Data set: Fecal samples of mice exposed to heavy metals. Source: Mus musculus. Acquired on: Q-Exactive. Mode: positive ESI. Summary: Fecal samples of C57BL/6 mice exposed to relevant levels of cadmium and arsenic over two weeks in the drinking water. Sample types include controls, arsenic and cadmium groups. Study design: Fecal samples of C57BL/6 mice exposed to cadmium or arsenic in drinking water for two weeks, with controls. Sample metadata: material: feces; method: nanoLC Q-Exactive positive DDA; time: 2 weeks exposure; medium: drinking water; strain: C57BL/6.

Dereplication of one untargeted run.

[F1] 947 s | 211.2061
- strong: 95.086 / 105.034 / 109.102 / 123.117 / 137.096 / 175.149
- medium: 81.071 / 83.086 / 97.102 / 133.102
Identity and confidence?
Likely formula C14H26O ([M+H]+, ion C14H27O+). (p = 0.95).
Fragment ions: 123.117 = C9H15+ loss of C5H12O; 109.102 = C8H13+; 97.102 = C7H13+; 95.086 = C7H11+; 83.086 = C6H11+; 81.071 = C6H9+

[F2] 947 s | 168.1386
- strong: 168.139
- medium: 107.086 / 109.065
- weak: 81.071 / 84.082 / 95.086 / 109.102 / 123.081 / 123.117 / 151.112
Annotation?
Ion formula C10H18NO+; adduct and structure open. (p = 1.00).
Fragment ions: 168.139 = C10H18NO+ precursor; 151.112 = C10H15O+ loss of NH3; 123.117 = C9H15+ loss of CH3NO; 123.081 = C8H11O+ loss of C2H7N; 109.102 = C8H13+ loss of C2H5NO; 109.065 = C7H9O+ loss of C3H9N; 107.086 = C8H11+ loss of C2H7NO; 95.086 = C7H11+ loss of C3H7NO; 84.082 = C5H10N+ loss of C5H8O; 81.071 = C6H9+ loss of C4H9NO

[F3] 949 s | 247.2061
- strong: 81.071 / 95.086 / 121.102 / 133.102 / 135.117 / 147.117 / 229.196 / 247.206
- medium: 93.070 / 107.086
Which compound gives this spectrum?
Ion formula C17H27O+; adduct and structure open. (p = 1.00).
Fragment ions: 247.206 = C17H27O+ precursor; 229.196 = C17H25+ loss of H2O; 147.117 = C11H15+; 135.117 = C10H15+; 133.102 = C10H13+; 121.102 = C9H13+; 107.086 = C8H11+; 95.086 = C7H11+; 93.070 = C7H9+; 81.071 = C6H9+

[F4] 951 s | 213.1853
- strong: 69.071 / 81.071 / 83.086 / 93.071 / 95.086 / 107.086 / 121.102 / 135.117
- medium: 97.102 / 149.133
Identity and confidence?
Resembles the [M+H]+ spectrum of FA 14:1 (m/z 227.2006); the precursor differs by -CH2. Formula C13H24O2, [M+H]+. Probably one CH2 fewer (demethylated form or lower homolog); the site is not known. The formula is firmer than the structure.
Fragment ions: 149.133 = C11H17+ loss of C2H8O2; 135.117 = C10H15+ loss of C3H10O2; 107.086 = C8H11+; 97.102 = C7H13+; 95.086 = C7H11+; 93.071 = C7H9+; 83.086 = C6H11+; 81.071 = C6H9+; 69.071 = C5H9+

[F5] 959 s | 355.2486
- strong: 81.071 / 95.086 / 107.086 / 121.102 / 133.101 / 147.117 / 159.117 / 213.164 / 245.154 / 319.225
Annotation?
Level 3: related to the [M+H]+ ion of cholic acid, CC(CCC(=O)O)C1CCC2C3C(O)CC4CC(O)CCC4(C)C3CC(O)C12C, with -C4H6 (-54.0470 Da). So [M+H]+ of C20H34O5. Treat the relationship as a lead only.
Fragment ions: 159.117 = C12H15+; 147.117 = C11H15+; 133.101 = C10H13+; 121.102 = C9H13+; 107.086 = C8H11+; 95.086 = C7H11+; 81.071 = C6H9+

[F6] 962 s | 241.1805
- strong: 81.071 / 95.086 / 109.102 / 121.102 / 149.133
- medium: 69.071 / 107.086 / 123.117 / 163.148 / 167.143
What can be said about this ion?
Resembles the [M+H]+ spectrum of FA 18:2;O (m/z 297.2424); the precursor differs by -C4H8. Ion C14H25O3+, neutral C14H24O3. The scaffold is a hypothesis.
Fragment ions: 163.148 = C12H19+ loss of C2H6O3; 149.133 = C11H17+ loss of C3H8O3; 123.117 = C9H15+; 121.102 = C9H13+; 109.102 = C8H13+; 107.086 = C8H11+; 95.086 = C7H11+; 81.071 = C6H9+; 69.071 = C5H9+

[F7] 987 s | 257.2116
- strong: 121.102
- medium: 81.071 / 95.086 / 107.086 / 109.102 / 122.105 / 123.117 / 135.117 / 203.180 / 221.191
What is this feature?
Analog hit: Brassylic acid | O=C(O)CCCCCCCCCCCC(=O)O | [M+H-H2O]+ | delta +30.0470 | +C2H6. That gives C15H29O3+. Treat the relationship as a lead only.
Fragment ions: 221.191 = C15H25O+ loss of 2 H2O; 203.180 = C15H23+ loss of 3 H2O; 135.117 = C10H15+; 123.117 = C9H15+; 121.102 = C9H13+; 109.102 = C8H13+; 107.086 = C8H11+; 95.086 = C7H11+; 81.071 = C6H9+

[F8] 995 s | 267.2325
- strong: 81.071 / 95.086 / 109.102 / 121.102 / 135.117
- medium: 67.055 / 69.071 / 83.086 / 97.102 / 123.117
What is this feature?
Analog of FA 18:1; mass difference -16.0313, -CH4. Likely C17H30O2, observed as [M+H]+. The formula is firmer than the structure.
Fragment ions: 135.117 = C10H15+; 123.117 = C9H15+; 121.102 = C9H13+; 109.102 = C8H13+; 97.102 = C7H13+; 95.086 = C7H11+; 83.086 = C6H11+; 81.071 = C6H9+; 69.071 = C5H9+; 67.055 = C5H7+

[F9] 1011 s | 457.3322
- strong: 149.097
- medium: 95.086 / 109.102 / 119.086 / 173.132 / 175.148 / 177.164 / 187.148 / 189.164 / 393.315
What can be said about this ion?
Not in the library, but it fragments like Betulonic acid (C=C(C)C1CCC2(C(=O)O)CCC3(C)C(CCC4C5(C)CCC(=O)C(C)(C)C5CCC43C)C12) offset by +1.9793 = +O -CH2. Likely C29H44O4, observed as [M+H]+. Treat the relationship as a lead only.
Fragment ions: 189.164 = C14H21+; 187.148 = C14H19+; 177.164 = C13H21+; 175.148 = C13H19+; 149.097 = C10H13O+; 119.086 = C9H11+; 109.102 = C8H13+; 95.086 = C7H11+

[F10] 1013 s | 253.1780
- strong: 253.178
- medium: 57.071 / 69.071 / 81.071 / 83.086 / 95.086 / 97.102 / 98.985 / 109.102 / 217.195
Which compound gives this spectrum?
Likely formula C13H26O3 ([M+Na]+, ion C13H26NaO3+). Another ion of the same compound would help confirm this. (p = 0.92).
Fragment ions: 253.178 = C13H26NaO3+ precursor; 109.102 = C8H13+; 97.102 = C7H13+; 95.086 = C7H11+; 83.086 = C6H11+; 81.071 = C6H9+; 69.071 = C5H9+; 57.071 = C4H9+

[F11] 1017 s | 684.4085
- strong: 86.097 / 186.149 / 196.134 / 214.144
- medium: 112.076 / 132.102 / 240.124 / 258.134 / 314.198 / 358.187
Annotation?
Ion formula C34H58N3O11+; adduct and structure open. (p = 0.94).
Fragment ions: 358.187 = C17H28NO7+; 314.198 = C16H28NO5+; 258.134 = C12H20NO5+; 240.124 = C12H18NO4+; 214.144 = C11H20NO3+; 196.134 = C11H18NO2+; 186.149 = C10H20NO2+; 132.102 = C6H14NO2+; 112.076 = C6H10NO+; 86.097 = C5H12N+

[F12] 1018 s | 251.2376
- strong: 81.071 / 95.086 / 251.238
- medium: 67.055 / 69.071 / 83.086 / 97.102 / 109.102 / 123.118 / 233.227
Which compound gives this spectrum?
Ion formula C17H31O+; adduct and structure open. (p = 1.00).
Fragment ions: 251.238 = C17H31O+ precursor; 233.227 = C17H29+ loss of H2O; 123.118 = C9H15+; 109.102 = C8H13+; 97.102 = C7H13+; 95.086 = C7H11+; 83.086 = C6H11+; 81.071 = C6H9+; 69.071 = C5H9+; 67.055 = C5H7+

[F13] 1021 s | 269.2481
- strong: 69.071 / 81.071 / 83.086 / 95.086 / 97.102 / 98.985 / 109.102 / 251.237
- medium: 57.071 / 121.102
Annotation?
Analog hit: FA 18:1 | [M+H]+ | delta -14.0157 | -CH2. Formula C17H32O2, [M+H]+. Reads as one CH2 fewer (demethylated form or lower homolog). Treat the relationship as a lead only.
Fragment ions: 251.237 = C17H31O+ loss of H2O; 121.102 = C9H13+; 109.102 = C8H13+; 97.102 = C7H13+; 95.086 = C7H11+; 83.086 = C6H11+; 81.071 = C6H9+; 69.071 = C5H9+; 57.071 = C4H9+

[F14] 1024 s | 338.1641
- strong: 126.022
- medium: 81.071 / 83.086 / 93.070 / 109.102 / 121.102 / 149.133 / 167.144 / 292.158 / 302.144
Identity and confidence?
Likely formula C14H27NO6S ([M+H]+, ion C14H28NO6S+). (p = 0.86).
Fragment ions: 302.144 = C14H24NO4S+ loss of 2 H2O; 292.158 = C13H26NO4S+ loss of CH2O2; 167.144 = C11H19O+; 149.133 = C11H17+; 126.022 = C2H8NO3S+; 121.102 = C9H13+; 109.102 = C8H13+; 93.070 = C7H9+; 83.086 = C6H11+; 81.071 = C6H9+

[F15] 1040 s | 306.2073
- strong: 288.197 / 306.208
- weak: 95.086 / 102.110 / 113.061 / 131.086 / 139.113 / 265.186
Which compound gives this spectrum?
Ion formula C18H28NO3+; adduct and structure open. (p = 1.00).
Fragment ions: 306.208 = C18H28NO3+ precursor; 288.197 = C18H26NO2+ loss of H2O; 113.061 = C6H9O2+; 95.086 = C7H11+

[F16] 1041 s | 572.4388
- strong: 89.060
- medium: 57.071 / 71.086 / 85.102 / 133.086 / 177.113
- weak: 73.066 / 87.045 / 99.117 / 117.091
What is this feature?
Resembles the [M+NH4]+ spectrum of Polidocanol (CCCCCCCCCCCCOCCOCCOCCOCCOCCOCCOCCOCCOCCO, m/z 600.4681); the precursor differs by -C2H4. Formula C28H58O10, [M+NH4]+. Likely change: C2H4 fewer (chain two carbons shorter). The scaffold is a hypothesis.
Fragment ions: 177.113 = C8H17O4+; 133.086 = C6H13O3+; 117.091 = C6H13O2+; 99.117 = C7H15+; 89.060 = C4H9O2+; 87.045 = C4H7O2+; 85.102 = C6H13+; 73.066 = C4H9O+; 71.086 = C5H11+; 57.071 = C4H9+

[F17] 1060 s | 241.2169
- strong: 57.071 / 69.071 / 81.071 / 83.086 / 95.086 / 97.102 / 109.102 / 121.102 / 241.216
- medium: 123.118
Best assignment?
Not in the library, but it fragments like FA 14:1 offset by +14.0157 = +CH2. So [M+H]+ of C15H28O2. Suggests one more CH2 (methylated form or homolog). Treat the relationship as a lead only.
Fragment ions: 241.216 = C15H29O2+ precursor; 123.118 = C9H15+; 121.102 = C9H13+; 109.102 = C8H13+; 97.102 = C7H13+; 95.086 = C7H11+; 83.086 = C6H11+; 81.071 = C6H9+; 69.071 = C5H9+; 57.071 = C4H9+

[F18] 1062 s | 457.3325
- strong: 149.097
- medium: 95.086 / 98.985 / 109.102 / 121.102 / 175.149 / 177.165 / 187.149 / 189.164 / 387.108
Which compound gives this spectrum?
Ion formula C29H45O4+; adduct and structure open. (p = 1.00).
Fragment ions: 189.164 = C14H21+; 187.149 = C14H19+; 177.165 = C13H21+; 175.149 = C13H19+; 149.097 = C10H13O+; 121.102 = C9H13+; 109.102 = C8H13+; 95.086 = C7H11+

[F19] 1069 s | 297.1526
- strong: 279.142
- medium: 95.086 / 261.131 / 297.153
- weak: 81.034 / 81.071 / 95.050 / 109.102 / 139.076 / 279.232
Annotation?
Formula C16H24O3S ([M+H]+), rings plus double bonds: 5. No structure assigned.
Fragment ions: 297.153 = C16H25O3S+ precursor; 279.142 = C16H23O2S+ loss of H2O; 261.131 = C16H21OS+ loss of 2 H2O; 139.076 = C8H11O2+; 109.102 = C8H13+; 95.086 = C7H11+; 95.050 = C6H7O+; 81.071 = C6H9+; 81.034 = C5H5O+

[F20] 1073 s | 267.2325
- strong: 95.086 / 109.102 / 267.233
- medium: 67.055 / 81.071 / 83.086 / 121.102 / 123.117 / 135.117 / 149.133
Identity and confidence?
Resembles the [M+H]+ spectrum of FA 18:1 (m/z 283.2632); the precursor differs by -CH4. Likely C17H30O2, observed as [M+H]+. The formula is firmer than the structure.
Fragment ions: 267.233 = C17H31O2+ precursor; 149.133 = C11H17+; 135.117 = C10H15+; 123.117 = C9H15+; 121.102 = C9H13+; 109.102 = C8H13+; 95.086 = C7H11+; 83.086 = C6H11+; 81.071 = C6H9+; 67.055 = C5H7+
